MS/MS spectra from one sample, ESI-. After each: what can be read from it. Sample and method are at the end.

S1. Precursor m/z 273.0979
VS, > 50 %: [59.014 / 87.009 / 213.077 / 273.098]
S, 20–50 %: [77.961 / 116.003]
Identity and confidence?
The ion is C12H17O7-. RT = 2.3 min Collision energy 30.
Peak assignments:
- 59.014 = C2H3O2-
- 87.009 = C3H3O3- (loss of C9H14O4)
- 213.077 = C10H13O5- (loss of C2H4O2)
- 273.098 = C12H17O7- precursor

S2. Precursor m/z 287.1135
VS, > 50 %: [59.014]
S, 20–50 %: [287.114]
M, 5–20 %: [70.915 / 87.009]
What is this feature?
The ion is C13H19O7-. RT = 2.3 min Collision energy 30.
Peak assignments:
- 59.014 = C2H3O2-
- 87.009 = C3H3O3-
- 287.114 = C13H19O7- precursor

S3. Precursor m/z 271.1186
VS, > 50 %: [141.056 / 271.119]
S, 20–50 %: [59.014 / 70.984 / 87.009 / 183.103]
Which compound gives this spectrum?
The ion is C13H19O6-. RT = 2.3 min Collision energy 30.
Peak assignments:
- 59.014 = C2H3O2-
- 87.009 = C3H3O3- (loss of C10H16O3)
- 141.056 = C7H9O3- (loss of C6H10O3)
- 183.103 = C10H15O3- (loss of C3H4O3)
- 271.119 = C13H19O6- precursor

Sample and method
Organism or sample type: Caenorhabditis elegans
Instrument: Thermo Orbitrap ID-X Tribrid
Medium: NGM plates with OP50, 51 mM NaCl
Material: whole worms (day 1 adults)
Genotype: osm-8(dr170) mutant
Time: day 1 adult
Method: negative mode lipidomics, C18
This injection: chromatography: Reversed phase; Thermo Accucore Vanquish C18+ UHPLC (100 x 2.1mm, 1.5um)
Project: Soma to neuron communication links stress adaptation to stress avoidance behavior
